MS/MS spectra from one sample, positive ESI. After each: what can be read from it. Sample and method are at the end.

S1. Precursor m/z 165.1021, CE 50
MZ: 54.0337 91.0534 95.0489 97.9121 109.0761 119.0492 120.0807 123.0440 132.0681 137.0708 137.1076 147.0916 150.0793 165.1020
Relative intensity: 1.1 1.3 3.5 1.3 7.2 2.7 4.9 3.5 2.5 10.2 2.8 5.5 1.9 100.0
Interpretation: Assigned ions: 147.0916 C9H11N2+, 137.1076 C8H13N2+, 137.0708 C7H9N2O+, 120.0807 C8H10N+, 109.0761 C6H9N2+, 95.0489 C6H7O+. Likely formula C9H12N2O ([M+H]+, ion C9H13N2O+). Observed at 2.1 min.

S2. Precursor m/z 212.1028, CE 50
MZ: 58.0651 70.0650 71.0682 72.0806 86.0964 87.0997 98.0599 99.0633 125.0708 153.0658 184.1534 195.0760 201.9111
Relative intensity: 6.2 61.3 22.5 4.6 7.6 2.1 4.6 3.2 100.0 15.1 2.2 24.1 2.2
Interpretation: Fragment formulas: 125.0708 C6H9N2O+, 70.0650 C4H8N+. The ion is C9H14N3O3+. Class: Carboxylic acids and derivatives. Observed at 2.1 min.
Structure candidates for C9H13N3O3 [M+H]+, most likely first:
  0.13 NC(=O)CC1NC(=O)C2CCCN2C1=O (in silico)
  0.87 not listed

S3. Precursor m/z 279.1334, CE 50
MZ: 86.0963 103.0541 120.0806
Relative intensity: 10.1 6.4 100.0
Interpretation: Main product ions: 120.0806 C8H10N+, 103.0541 C8H7+, 86.0963 C5H12N+. Likely formula C14H18N2O4 ([M+H]+, ion C14H19N2O4+). Class: Carboxylic acids and derivatives. Observed at 2.2 min.
Structure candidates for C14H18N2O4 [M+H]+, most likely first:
  0.08 2-(2-acetamidopropanoylamino)-3-phenylpropanoic acid, CC(=O)NC(C)C(=O)NC(Cc1ccccc1)C(=O)O
  0.05 NC(Cc1ccccc1)C(=O)N1CC(O)CC1C(=O)O
  0.03 2-[[(2S)-2-acetamido-3-phenylpropanoyl]amino]propanoic acid, CC(=O)NC(Cc1ccccc1)C(=O)NC(C)C(=O)O
  0.84 not listed

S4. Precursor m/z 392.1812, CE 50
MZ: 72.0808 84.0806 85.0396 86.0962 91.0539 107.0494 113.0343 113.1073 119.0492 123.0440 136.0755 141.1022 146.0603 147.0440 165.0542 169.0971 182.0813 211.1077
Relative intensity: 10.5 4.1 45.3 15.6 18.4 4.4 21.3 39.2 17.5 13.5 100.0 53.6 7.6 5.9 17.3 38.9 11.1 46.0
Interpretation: Main product ions: 141.1022 C7H13N2O+, 136.0755 C8H10NO+. Likely formula C19H25N3O6 ([M+H]+, ion C19H26N3O6+). Class: Carboxylic acids and derivatives. Observed at 2.2 min.
Structure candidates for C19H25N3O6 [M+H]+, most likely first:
  0.20 CC(C)CC1NC(=O)C(CC(=O)NC(Cc2ccc(O)cc2)C(=O)O)NC1=O (in silico)
  0.80 not listed

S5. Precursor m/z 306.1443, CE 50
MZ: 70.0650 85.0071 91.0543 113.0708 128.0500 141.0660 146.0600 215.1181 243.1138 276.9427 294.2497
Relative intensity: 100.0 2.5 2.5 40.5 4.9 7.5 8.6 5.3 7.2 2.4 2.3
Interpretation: Fragment formulas: 215.1181 C13H15N2O+, 146.0600 C9H8NO+, 141.0660 C6H9N2O2+, 128.0500 C9H6N+, 113.0708 C5H9N2O+, 70.0650 C4H8N+. Likely formula C15H19N3O4 ([M+H]+, ion C15H20N3O4+). Class: Carboxylic acids and derivatives. Observed at 2.2 min.
Structure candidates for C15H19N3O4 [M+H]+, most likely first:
  0.13 NC(=O)N1CCCC1C(=O)NC(Cc1ccccc1)C(=O)O (in silico)
  0.87 not listed

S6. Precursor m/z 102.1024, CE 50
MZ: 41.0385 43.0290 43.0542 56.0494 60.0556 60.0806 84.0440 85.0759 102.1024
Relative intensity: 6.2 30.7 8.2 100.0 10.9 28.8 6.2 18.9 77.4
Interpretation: Fragments: 85.0759 C4H9N2+, 60.0806 C3H10N+, 56.0494 C3H6N+, 43.0542 C3H7+. Likely formula C4H11N3 ([M+H]+, ion C4H12N3+). Class: Organonitrogen compounds. Observed at 2.2 min.
Structure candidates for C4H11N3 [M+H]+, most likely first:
  0.31 2-propylguanidine, CCCN=C(N)N
  0.69 not listed

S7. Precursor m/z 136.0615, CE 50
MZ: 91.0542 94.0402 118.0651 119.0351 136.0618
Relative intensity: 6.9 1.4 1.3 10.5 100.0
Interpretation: Fragments: 119.0351 C5H3N4+, 94.0402 C4H4N3+. The ion is C5H6N5+. Class: Imidazopyrimidines. Observed at 2.3 min.

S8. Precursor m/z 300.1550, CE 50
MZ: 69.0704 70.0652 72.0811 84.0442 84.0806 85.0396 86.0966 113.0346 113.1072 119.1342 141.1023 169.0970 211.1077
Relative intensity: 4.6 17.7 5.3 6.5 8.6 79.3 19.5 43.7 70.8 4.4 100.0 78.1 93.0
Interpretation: Fragment formulas: 211.1077 C10H15N2O3+, 169.0970 C8H13N2O2+, 141.1023 C7H13N2O+, 113.1072 C6H13N2+, 113.0346 C4H5N2O2+, 85.0396 C3H5N2O+. Likely formula C13H21N3O5 ([M+H]+, ion C13H22N3O5+). Class: Carboxylic acids and derivatives. Observed at 2.3 min.

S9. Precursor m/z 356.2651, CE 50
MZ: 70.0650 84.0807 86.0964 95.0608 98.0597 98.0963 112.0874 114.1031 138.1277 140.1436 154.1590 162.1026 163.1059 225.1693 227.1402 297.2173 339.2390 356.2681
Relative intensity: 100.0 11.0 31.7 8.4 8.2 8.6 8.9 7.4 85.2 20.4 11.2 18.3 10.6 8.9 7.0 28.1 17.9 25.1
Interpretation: Assigned ions: 297.2173 C16H29N2O3+, 138.1277 C9H16N+, 86.0964 C5H12N+, 70.0650 C4H8N+. Best formula C17H33N5O3 as [M+H]+; not identified further. Observed at 2.4 min.

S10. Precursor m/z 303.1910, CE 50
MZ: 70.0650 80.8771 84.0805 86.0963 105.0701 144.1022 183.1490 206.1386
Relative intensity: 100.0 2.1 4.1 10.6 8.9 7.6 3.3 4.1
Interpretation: Fragment formulas: 144.1022 C7H14NO2+, 105.0701 C8H9+, 86.0963 C5H12N+, 70.0650 C4H8N+. Likely formula C14H26N2O5 ([M+H]+, ion C14H27N2O5+). Class: Carboxylic acids and derivatives. Observed at 2.4 min.

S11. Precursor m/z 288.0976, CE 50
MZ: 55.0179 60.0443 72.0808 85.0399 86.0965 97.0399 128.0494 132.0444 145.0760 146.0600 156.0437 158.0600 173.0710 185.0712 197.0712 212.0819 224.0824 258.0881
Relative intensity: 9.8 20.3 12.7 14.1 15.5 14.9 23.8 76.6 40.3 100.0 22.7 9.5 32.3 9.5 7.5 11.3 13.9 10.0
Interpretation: Likely formula C14H13N3O4 ([M+H]+, ion C14H14N3O4+). Observed at 2.5 min.

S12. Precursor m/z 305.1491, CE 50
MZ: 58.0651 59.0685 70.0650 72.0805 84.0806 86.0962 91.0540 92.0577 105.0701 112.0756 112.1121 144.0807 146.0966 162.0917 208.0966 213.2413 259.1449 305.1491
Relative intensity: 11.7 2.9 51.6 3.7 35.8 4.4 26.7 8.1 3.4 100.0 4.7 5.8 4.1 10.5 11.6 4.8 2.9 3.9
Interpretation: Main product ions: 112.0756 C6H10NO+, 84.0806 C5H10N+, 70.0650 C4H8N+. Likely formula C16H20N2O4 ([M+H]+, ion C16H21N2O4+). Class: Carboxylic acids and derivatives. Observed at 2.5 min.

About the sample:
Organism or sample type: Escherichia coli
MS platform: Thermo Orbitrap Exploris 240
Dose: 4x MIC
Material: culture supernatant
Strain: clinical isolate
Time: 2 h
Data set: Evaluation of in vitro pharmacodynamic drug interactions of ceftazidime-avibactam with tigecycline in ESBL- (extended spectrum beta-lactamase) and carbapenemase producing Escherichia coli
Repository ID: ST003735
